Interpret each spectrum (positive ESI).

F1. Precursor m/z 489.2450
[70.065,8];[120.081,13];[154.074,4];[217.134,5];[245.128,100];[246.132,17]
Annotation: Ion formula C28H33N4O4+; adduct and structure open. Class: Carboxylic acids and derivatives. Estimated probability 1.00. Eluted at 257 s.
Assigned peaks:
- 245.128 C14H17N2O2+
- 217.134 C13H17N2O+
- 120.081 C8H10N+
- 70.065 C4H8N+

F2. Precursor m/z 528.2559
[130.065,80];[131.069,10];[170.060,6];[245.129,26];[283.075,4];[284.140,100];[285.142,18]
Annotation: Ion formula C30H34N5O4+; adduct and structure open. Estimated probability 0.96. Eluted at 258 s.
Assigned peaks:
- 284.140 C16H18N3O2+
- 245.129 C14H17N2O2+
- 170.060 C11H8NO+
- 130.065 C9H8N+

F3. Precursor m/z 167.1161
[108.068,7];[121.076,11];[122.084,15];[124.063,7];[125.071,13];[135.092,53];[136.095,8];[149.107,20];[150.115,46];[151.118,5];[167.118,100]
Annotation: Ion C9H15N2O+, likely [M+H]+ of C9H14N2O; structure open. Estimated probability 0.88. Eluted at 260 s.
Assigned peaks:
- 167.118 C9H15N2O+ (precursor)
- 150.115 C9H14N2+•
- 149.107 C9H13N2+ (loss of H2O)
- 135.092 C8H11N2+ (loss of CH4O)
- 125.071 C6H9N2O+ (loss of C3H6)
- 124.063 C6H8N2O+•
- 122.084 C7H10N2+•
- 121.076 C7H9N2+ (loss of C2H6O)
- 108.068 C6H8N2+•

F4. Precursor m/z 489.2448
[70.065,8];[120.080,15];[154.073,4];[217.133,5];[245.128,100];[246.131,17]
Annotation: Ion formula C28H33N4O4+; adduct and structure open. Estimated probability 1.00. Eluted at 268 s.
Assigned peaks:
- 245.128 C14H17N2O2+
- 217.133 C13H17N2O+
- 120.080 C8H10N+
- 70.065 C4H8N+

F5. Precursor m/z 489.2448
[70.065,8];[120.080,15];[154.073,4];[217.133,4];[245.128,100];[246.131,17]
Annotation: Ion formula C28H33N4O4+; adduct and structure open. Estimated probability 1.00. Eluted at 270 s.
Assigned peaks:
- 245.128 C14H17N2O2+
- 217.133 C13H17N2O+
- 120.080 C8H10N+
- 70.065 C4H8N+

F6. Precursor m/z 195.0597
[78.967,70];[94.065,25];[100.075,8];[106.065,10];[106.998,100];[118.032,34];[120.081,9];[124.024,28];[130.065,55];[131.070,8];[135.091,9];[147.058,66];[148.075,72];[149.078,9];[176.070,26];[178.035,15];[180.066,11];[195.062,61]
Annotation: Ion C6H15N2OS2+, likely [M+H]+ of C6H14N2OS2; structure open. Estimated probability 0.98. Eluted at 270 s.
Candidates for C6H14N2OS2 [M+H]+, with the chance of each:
- CSSCCNC(=O)CCN (in silico) (22%)
- something else (78%)
Assigned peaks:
- 195.062 C6H15N2OS2+ (precursor)
- 178.035 C6H12NOS2+ (loss of NH3)
- 147.058 C5H11N2OS+ (loss of CH4S)
- 124.024 C3H10NS2+ (loss of C3H5NO)
- 118.032 C4H8NOS+ (loss of C2H7NS)
- 106.998 C3H7S2+ (loss of C3H8N2O)
- 100.075 C5H10NO+ (loss of CH5NS2)
- 94.065 C6H8N+ (loss of H7NOS2)
- 78.967 CH3S2+ (loss of C5H12N2O)

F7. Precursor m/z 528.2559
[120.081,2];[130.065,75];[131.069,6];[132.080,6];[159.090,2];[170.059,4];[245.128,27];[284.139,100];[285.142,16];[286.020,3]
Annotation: Ion formula C30H34N5O4+; adduct and structure open. Class: Carboxylic acids and derivatives. Estimated probability 0.96. Eluted at 275 s.
Assigned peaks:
- 284.139 C16H18N3O2+
- 245.128 C14H17N2O2+
- 170.059 C11H8NO+
- 132.080 C9H10N+
- 130.065 C9H8N+

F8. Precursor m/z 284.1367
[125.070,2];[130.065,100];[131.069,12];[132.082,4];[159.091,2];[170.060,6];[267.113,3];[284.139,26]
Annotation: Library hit: cyclo(L-Trp-L-Pro); C16H17N3O2; [M+H]+; O=C1NC(Cc2c[nH]c3ccccc23)C(=O)N2CCCC12. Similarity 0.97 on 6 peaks. May be an in-source fragment of F7. Eluted at 276 s.
Assigned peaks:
- 284.139 C16H18N3O2+ (precursor)
- 170.060 C11H8NO+ (loss of C5H10N2O)
- 159.091 C10H11N2+ tryptophan immonium
- 130.065 C9H8N+ indolylmethyl (quinolinium)
- 125.070 C6H9N2O+ (loss of C10H9NO)

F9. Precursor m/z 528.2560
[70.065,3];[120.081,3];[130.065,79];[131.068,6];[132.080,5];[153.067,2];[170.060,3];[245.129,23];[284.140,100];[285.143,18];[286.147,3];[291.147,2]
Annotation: Ion formula C30H34N5O4+; adduct and structure open. Estimated probability 0.96. Eluted at 278 s.
Assigned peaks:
- 284.140 C16H18N3O2+
- 245.129 C14H17N2O2+
- 132.080 C9H10N+
- 130.065 C9H8N+

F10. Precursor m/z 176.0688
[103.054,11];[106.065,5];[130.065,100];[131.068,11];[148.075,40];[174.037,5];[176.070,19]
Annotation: Ion formula C10H10NO2+; adduct and structure open. Estimated probability 1.00. Eluted at 282 s.
Assigned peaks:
- 176.070 C10H10NO2+ (precursor)
- 148.075 C9H10NO+ (loss of CO)
- 130.065 C9H8N+ (loss of CH2O2)
- 106.065 C7H8N+ (loss of C3H2O2)
- 103.054 C8H7+ (loss of C2H3NO2)

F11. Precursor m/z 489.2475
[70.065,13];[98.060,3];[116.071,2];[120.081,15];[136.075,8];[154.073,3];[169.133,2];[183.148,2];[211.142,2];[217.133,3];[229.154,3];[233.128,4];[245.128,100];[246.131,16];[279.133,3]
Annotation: Ion formula C28H33N4O4+; adduct and structure open. Estimated probability 1.00. Eluted at 283 s.
Assigned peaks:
- 245.128 C14H17N2O2+
- 136.075 C8H10NO+
- 120.081 C8H10N+
- 70.065 C4H8N+

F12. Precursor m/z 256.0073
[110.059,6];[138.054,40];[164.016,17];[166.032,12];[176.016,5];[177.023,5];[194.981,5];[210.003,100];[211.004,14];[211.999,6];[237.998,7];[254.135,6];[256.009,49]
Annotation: Ion C10H10NO3S2+, likely [M+H]+ of C10H9NO3S2; structure open. Estimated probability 0.97. Eluted at 300 s.
Candidates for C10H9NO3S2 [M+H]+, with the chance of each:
- 2-[(6-methoxy-1,3-benzothiazol-2-yl)sulfanyl]acetic acid, COc1ccc2nc(SCC(=O)O)sc2c1 (46%)
- 2-[(5-methoxy-1,3-benzothiazol-2-yl)sulfanyl]acetic acid, COc1ccc2sc(SCC(=O)O)nc2c1 (10%)
- something else (44%)
Assigned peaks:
- 256.009 C10H10NO3S2+ (precursor)
- 237.998 C10H8NO2S2+ (loss of H2O)
- 210.003 C9H8NOS2+ (loss of CH2O2)
- 176.016 C9H6NOS+ (loss of CH4O2S)
- 166.032 C8H8NOS+ (loss of C2H2O2S)
- 164.016 C8H6NOS+ (loss of C2H4O2S)
- 138.054 C7H8NO2+ (loss of C3H2OS2)
- 110.059 C6H8NO+ (loss of C4H2O2S2)

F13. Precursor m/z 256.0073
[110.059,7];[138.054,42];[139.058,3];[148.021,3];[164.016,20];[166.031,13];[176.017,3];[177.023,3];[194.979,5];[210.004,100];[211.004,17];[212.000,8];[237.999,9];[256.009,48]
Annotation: Ion C10H10NO3S2+, likely [M+H]+ of C10H9NO3S2; structure open. Estimated probability 0.97. Eluted at 301 s.
Candidates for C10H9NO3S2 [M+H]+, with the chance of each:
- 2-[(6-methoxy-1,3-benzothiazol-2-yl)sulfanyl]acetic acid, COc1ccc2nc(SCC(=O)O)sc2c1 (46%)
- 2-[(5-methoxy-1,3-benzothiazol-2-yl)sulfanyl]acetic acid, COc1ccc2sc(SCC(=O)O)nc2c1 (10%)
- something else (44%)
Assigned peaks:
- 256.009 C10H10NO3S2+ (precursor)
- 237.999 C10H8NO2S2+ (loss of H2O)
- 210.004 C9H8NOS2+ (loss of CH2O2)
- 166.031 C8H8NOS+ (loss of C2H2O2S)
- 164.016 C8H6NOS+ (loss of C2H4O2S)
- 138.054 C7H8NO2+ (loss of C3H2OS2)
- 110.059 C6H8NO+ (loss of C4H2O2S2)

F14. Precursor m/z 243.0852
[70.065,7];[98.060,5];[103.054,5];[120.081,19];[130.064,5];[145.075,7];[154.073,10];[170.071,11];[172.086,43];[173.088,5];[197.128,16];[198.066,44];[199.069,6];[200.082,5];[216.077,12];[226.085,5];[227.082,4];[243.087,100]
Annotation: Best structure, with high confidence: lumichrome, Cc1cc2nc3[nH]c(=O)[nH]c(=O)c3nc2cc1C (C12H10N4O2, [M+H]+). Estimated probability 0.95. Eluted at 304 s.
Candidates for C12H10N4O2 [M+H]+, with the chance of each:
- lumichrome, Cc1cc2nc3[nH]c(=O)[nH]c(=O)c3nc2cc1C (95%)
- something else (5%)
Assigned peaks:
- 243.087 C12H11N4O2+ (precursor)
- 226.085 C12H10N4O+•
- 216.077 C11H10N3O2+ (loss of HCN)
- 200.082 C11H10N3O+ (loss of HNCO)
- 198.066 C11H8N3O+ (loss of CH3NO)
- 172.086 C10H10N3+ (loss of C2HNO2)
- 170.071 C10H8N3+ (loss of C2H3NO2)
- 145.075 C9H9N2+ (loss of C3H2N2O2)
- 130.064 C9H8N+ (loss of C3H3N3O2)
- 103.054 C8H7+ (loss of C4H4N4O2)

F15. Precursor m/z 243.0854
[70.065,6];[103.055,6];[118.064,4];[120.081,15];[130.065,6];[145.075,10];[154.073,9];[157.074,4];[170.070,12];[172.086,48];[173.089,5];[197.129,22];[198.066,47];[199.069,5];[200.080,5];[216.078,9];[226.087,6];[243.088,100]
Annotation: Best structure, with high confidence: lumichrome, Cc1cc2nc3[nH]c(=O)[nH]c(=O)c3nc2cc1C (C12H10N4O2, [M+H]+). Class: Pteridines and derivatives. Estimated probability 0.96. Eluted at 305 s.
Candidates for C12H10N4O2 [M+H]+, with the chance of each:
- lumichrome, Cc1cc2nc3[nH]c(=O)[nH]c(=O)c3nc2cc1C (96%)
- something else (4%)
Assigned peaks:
- 243.088 C12H11N4O2+ (precursor)
- 216.078 C11H10N3O2+ (loss of HCN)
- 198.066 C11H8N3O+ (loss of CH3NO)
- 172.086 C10H10N3+ (loss of C2HNO2)
- 170.070 C10H8N3+ (loss of C2H3NO2)
- 145.075 C9H9N2+ (loss of C3H2N2O2)
- 130.065 C9H8N+ (loss of C3H3N3O2)
- 118.064 C8H8N+ (loss of C4H3N3O2)
- 103.055 C8H7+ (loss of C4H4N4O2)

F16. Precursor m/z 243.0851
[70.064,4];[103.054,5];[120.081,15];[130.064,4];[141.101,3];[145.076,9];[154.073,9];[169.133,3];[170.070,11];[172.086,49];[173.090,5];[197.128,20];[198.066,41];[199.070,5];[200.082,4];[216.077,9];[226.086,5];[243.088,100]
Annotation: Best structure, with high confidence: lumichrome, Cc1cc2nc3[nH]c(=O)[nH]c(=O)c3nc2cc1C (C12H10N4O2, [M+H]+). Estimated probability 0.96. Eluted at 307 s.
Candidates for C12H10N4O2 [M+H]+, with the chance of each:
- lumichrome, Cc1cc2nc3[nH]c(=O)[nH]c(=O)c3nc2cc1C (96%)
- something else (4%)
Assigned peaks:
- 243.088 C12H11N4O2+ (precursor)
- 216.077 C11H10N3O2+ (loss of HCN)
- 200.082 C11H10N3O+ (loss of HNCO)
- 198.066 C11H8N3O+ (loss of CH3NO)
- 172.086 C10H10N3+ (loss of C2HNO2)
- 170.070 C10H8N3+ (loss of C2H3NO2)
- 145.076 C9H9N2+ (loss of C3H2N2O2)
- 103.054 C8H7+ (loss of C4H4N4O2)

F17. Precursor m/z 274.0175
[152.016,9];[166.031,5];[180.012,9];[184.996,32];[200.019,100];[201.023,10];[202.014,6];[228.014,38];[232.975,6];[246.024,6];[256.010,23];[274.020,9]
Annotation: Ion C10H12NO4S2+, likely [M+H]+ of C10H11NO4S2; structure open. Estimated probability 0.98. Eluted at 311 s.
Assigned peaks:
- 274.020 C10H12NO4S2+ (precursor)
- 256.010 C10H10NO3S2+ (loss of H2O)
- 246.024 C9H12NO3S2+ (loss of CO)
- 228.014 C9H10NO2S2+ (loss of CH2O2)
- 200.019 C8H10NOS2+ (loss of C2H2O3)
- 184.996 C7H7NOS2+•
- 180.012 C8H6NO2S+ (loss of C2H6O2S)
- 152.016 C7H6NOS+ (loss of C3H6O3S)

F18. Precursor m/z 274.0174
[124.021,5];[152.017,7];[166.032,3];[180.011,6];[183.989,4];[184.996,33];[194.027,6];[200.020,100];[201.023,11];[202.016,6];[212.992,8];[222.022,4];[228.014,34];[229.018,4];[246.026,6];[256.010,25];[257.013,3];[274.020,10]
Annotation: Ion C10H12NO4S2+, likely [M+H]+ of C10H11NO4S2; structure open. Estimated probability 0.98. Eluted at 313 s.
Assigned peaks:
- 274.020 C10H12NO4S2+ (precursor)
- 256.010 C10H10NO3S2+ (loss of H2O)
- 246.026 C9H12NO3S2+ (loss of CO)
- 228.014 C9H10NO2S2+ (loss of CH2O2)
- 222.022 C10H8NO3S+ (loss of H4OS)
- 202.016 C7H8NO4S+ (loss of C3H4S)
- 200.020 C8H10NOS2+ (loss of C2H2O3)
- 194.027 C9H8NO2S+ (loss of CH4O2S)
- 184.996 C7H7NOS2+•
- 180.011 C8H6NO2S+ (loss of C2H6O2S)
- 152.017 C7H6NOS+ (loss of C3H6O3S)
- 124.021 C6H6NS+ (loss of C4H6O4S)

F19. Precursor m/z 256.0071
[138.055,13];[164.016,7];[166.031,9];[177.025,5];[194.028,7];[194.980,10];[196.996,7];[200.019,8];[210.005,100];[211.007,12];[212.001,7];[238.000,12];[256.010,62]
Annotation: Ion C10H10NO3S2+, likely [M+H]+ of C10H9NO3S2; structure open. Estimated probability 0.98. Eluted at 314 s.
Candidates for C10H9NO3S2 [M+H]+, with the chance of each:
- 2-[(6-methoxy-1,3-benzothiazol-2-yl)sulfanyl]acetic acid, COc1ccc2nc(SCC(=O)O)sc2c1 (46%)
- 2-[(5-methoxy-1,3-benzothiazol-2-yl)sulfanyl]acetic acid, COc1ccc2sc(SCC(=O)O)nc2c1 (10%)
- something else (44%)
Assigned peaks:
- 256.010 C10H10NO3S2+ (precursor)
- 238.000 C10H8NO2S2+ (loss of H2O)
- 210.005 C9H8NOS2+ (loss of CH2O2)
- 200.019 C8H10NOS2+ (loss of C2O2)
- 166.031 C8H8NOS+ (loss of C2H2O2S)
- 164.016 C8H6NOS+ (loss of C2H4O2S)
- 138.055 C7H8NO2+ (loss of C3H2OS2)

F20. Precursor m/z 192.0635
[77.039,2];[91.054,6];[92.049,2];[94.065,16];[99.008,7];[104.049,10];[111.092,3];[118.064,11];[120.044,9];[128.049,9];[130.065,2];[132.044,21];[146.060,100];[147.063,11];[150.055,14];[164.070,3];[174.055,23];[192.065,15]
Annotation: Ion C10H10NO3+, likely [M+H]+ of C10H9NO3; structure open. Estimated probability 0.86. Eluted at 315 s.
Assigned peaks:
- 192.065 C10H10NO3+ (precursor)
- 174.055 C10H8NO2+ (loss of H2O)
- 150.055 C8H8NO2+ (loss of C2H2O)
- 146.060 C9H8NO+ (loss of CH2O2)
- 132.044 C8H6NO+ (loss of C2H4O2)
- 128.049 C9H6N+ (loss of CH2O2 + H2O)
- 120.044 C7H6NO+ (loss of C3H4O2)
- 118.064 C8H8N+ (loss of C2H2O3)
- 104.049 C7H6N+ (loss of C3H4O3)
- 99.008 C4H3O3+ (loss of C6H7N)
- 94.065 C6H8N+ (loss of C4H2O3)
- 91.054 C7H7+ (loss of C3H3NO3)

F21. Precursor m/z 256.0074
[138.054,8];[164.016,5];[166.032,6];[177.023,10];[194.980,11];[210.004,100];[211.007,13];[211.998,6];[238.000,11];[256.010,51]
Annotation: Ion C10H10NO3S2+, likely [M+H]+ of C10H9NO3S2; structure open. Estimated probability 0.99. Eluted at 317 s.
Candidates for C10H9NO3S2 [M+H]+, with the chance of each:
- 2-[(6-methoxy-1,3-benzothiazol-2-yl)sulfanyl]acetic acid, COc1ccc2nc(SCC(=O)O)sc2c1 (46%)
- 2-[(5-methoxy-1,3-benzothiazol-2-yl)sulfanyl]acetic acid, COc1ccc2sc(SCC(=O)O)nc2c1 (10%)
- something else (44%)
Assigned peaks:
- 256.010 C10H10NO3S2+ (precursor)
- 238.000 C10H8NO2S2+ (loss of H2O)
- 210.004 C9H8NOS2+ (loss of CH2O2)
- 194.980 C8H5NOS2+•
- 166.032 C8H8NOS+ (loss of C2H2O2S)
- 164.016 C8H6NOS+ (loss of C2H4O2S)

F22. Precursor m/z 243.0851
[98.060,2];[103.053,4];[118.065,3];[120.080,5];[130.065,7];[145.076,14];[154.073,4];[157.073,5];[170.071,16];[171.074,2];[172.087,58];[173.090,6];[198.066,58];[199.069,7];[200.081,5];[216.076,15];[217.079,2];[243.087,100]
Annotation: Ion formula C12H11N4O2+; adduct and structure open. Class: Pteridines and derivatives. Estimated probability 1.00. Eluted at 319 s.
Assigned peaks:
- 243.087 C12H11N4O2+ (precursor)
- 216.076 C11H10N3O2+ (loss of HCN)
- 200.081 C11H10N3O+ (loss of HNCO)
- 198.066 C11H8N3O+ (loss of CH3NO)
- 172.087 C10H10N3+ (loss of C2HNO2)
- 170.071 C10H8N3+ (loss of C2H3NO2)
- 145.076 C9H9N2+ (loss of C3H2N2O2)
- 130.065 C9H8N+ (loss of C3H3N3O2)
- 118.065 C8H8N+ (loss of C4H3N3O2)
- 103.053 C8H7+ (loss of C4H4N4O2)

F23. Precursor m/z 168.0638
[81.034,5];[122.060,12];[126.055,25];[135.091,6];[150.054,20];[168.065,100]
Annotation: Ion C8H10NO3+, likely [M+H]+ of C8H9NO3; structure open. Estimated probability 0.98. Eluted at 319 s.
Candidates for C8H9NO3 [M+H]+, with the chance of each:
- 2-acetyl-3-hydroxy-1-methylpyridin-4-one, CC(=O)c1c(O)c(=O)ccn1C (6%)
- Pyridoxal, Cc1ncc(CO)c(C=O)c1O (5%)
- something else (89%)
Assigned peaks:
- 168.065 C8H10NO3+ (precursor)
- 150.054 C8H8NO2+ (loss of H2O)
- 126.055 C6H8NO2+ (loss of C2H2O)
- 122.060 C7H8NO+ (loss of CH2O2)
- 81.034 C5H5O+ (loss of C3H5NO2)

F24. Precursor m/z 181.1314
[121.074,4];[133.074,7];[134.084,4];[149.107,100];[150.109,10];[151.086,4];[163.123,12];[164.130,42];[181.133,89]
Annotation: Ion C10H17N2O+, likely [M+H]+ of C10H16N2O; structure open. Estimated probability 0.91. Eluted at 320 s.
Candidates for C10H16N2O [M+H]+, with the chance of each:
- 1-oxido-2,5-di(propan-2-yl)pyrazin-1-ium, CC(C)c1c[n+]([O-])c(C(C)C)cn1 (36%)
- something else (64%)
Assigned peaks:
- 181.133 C10H17N2O+ (precursor)
- 164.130 C10H16N2+•
- 163.123 C10H15N2+ (loss of H2O)
- 149.107 C9H13N2+ (loss of CH4O)

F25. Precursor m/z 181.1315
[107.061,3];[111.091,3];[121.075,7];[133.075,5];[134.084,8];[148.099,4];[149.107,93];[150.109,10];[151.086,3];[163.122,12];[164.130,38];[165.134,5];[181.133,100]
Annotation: Ion C10H17N2O+, likely [M+H]+ of C10H16N2O; structure open. Estimated probability 0.90. Eluted at 321 s.
Candidates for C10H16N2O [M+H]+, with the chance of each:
- 1-oxido-2,5-di(propan-2-yl)pyrazin-1-ium, CC(C)c1c[n+]([O-])c(C(C)C)cn1 (36%)
- something else (64%)
Assigned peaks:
- 181.133 C10H17N2O+ (precursor)
- 164.130 C10H16N2+•
- 163.122 C10H15N2+ (loss of H2O)
- 149.107 C9H13N2+ (loss of CH4O)
- 133.075 C8H9N2+ (loss of C2H8O)
- 121.075 C7H9N2+ (loss of C3H8O)

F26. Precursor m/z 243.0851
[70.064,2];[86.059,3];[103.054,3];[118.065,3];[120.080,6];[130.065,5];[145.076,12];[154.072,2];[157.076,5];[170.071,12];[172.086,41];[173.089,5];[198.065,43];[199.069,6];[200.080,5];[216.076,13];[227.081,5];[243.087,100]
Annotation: Best structure, with high confidence: lumichrome, Cc1cc2nc3[nH]c(=O)[nH]c(=O)c3nc2cc1C (C12H10N4O2, [M+H]+). Estimated probability 0.92. Eluted at 322 s.
Candidates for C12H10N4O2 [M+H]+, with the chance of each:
- lumichrome, Cc1cc2nc3[nH]c(=O)[nH]c(=O)c3nc2cc1C (92%)
- something else (8%)
Assigned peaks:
- 243.087 C12H11N4O2+ (precursor)
- 216.076 C11H10N3O2+ (loss of HCN)
- 200.080 C11H10N3O+ (loss of HNCO)
- 198.065 C11H8N3O+ (loss of CH3NO)
- 172.086 C10H10N3+ (loss of C2HNO2)
- 170.071 C10H8N3+ (loss of C2H3NO2)
- 157.076 C10H9N2+ (loss of C2H2N2O2)
- 145.076 C9H9N2+ (loss of C3H2N2O2)
- 130.065 C9H8N+ (loss of C3H3N3O2)
- 118.065 C8H8N+ (loss of C4H3N3O2)
- 103.054 C8H7+ (loss of C4H4N4O2)

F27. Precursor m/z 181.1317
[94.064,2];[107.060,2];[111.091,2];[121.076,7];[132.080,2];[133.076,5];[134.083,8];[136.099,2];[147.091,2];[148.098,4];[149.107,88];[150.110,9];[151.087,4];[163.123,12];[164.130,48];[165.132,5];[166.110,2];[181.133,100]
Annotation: Ion formula C10H17N2O+; adduct and structure open. Estimated probability 1.00. Eluted at 322 s.
Assigned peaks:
- 181.133 C10H17N2O+ (precursor)
- 164.130 C10H16N2+•
- 163.123 C10H15N2+ (loss of H2O)
- 151.087 C8H11N2O+ (loss of C2H6)
- 149.107 C9H13N2+ (loss of CH4O)
- 133.076 C8H9N2+ (loss of C2H8O)
- 121.076 C7H9N2+ (loss of C3H8O)

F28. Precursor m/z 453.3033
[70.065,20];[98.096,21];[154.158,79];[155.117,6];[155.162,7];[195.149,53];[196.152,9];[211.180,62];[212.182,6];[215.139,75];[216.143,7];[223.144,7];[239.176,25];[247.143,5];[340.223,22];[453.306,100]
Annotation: Ion C23H41N4O5+, likely [M+H]+ of C23H40N4O5; structure open. Estimated probability 0.93. Eluted at 325 s.
Assigned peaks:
- 453.306 C23H41N4O5+ (precursor)
- 340.223 C17H30N3O4+ (loss of C6H11NO)
- 247.143 C14H19N2O2+
- 239.176 C13H23N2O2+
- 223.144 C12H19N2O2+
- 215.139 C10H19N2O3+
- 211.180 C12H23N2O+
- 195.149 C11H19N2O+
- 155.117 C8H15N2O+
- 154.158 C10H20N+
- 98.096 C6H12N+
- 70.065 C4H8N+

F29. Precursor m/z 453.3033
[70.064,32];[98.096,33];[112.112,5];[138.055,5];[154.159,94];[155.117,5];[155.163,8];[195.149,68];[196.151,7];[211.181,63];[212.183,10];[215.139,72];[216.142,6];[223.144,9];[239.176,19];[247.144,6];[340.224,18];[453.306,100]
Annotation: Ion C23H41N4O5+, likely [M+H]+ of C23H40N4O5; structure open. Estimated probability 0.93. Eluted at 326 s.
Assigned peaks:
- 453.306 C23H41N4O5+ (precursor)
- 247.144 C14H19N2O2+
- 239.176 C13H23N2O2+
- 223.144 C12H19N2O2+
- 215.139 C10H19N2O3+
- 211.181 C12H23N2O+
- 195.149 C11H19N2O+
- 155.117 C8H15N2O+
- 154.159 C10H20N+
- 138.055 C7H8NO2+
- 112.112 C7H14N+
- 98.096 C6H12N+
- 70.064 C4H8N+

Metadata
Sample origin: Burkholderia
Instrument: impact
This injection: extract: ethyl acetate; medium: LB; genotype: hmgA variant; time: 48 h; strain: Burkholderia cenocepacia J2315 hmgA variant
Data set: Burkholderia trimethoprim LB
Keywords: Burkholderia, Trimethoprim
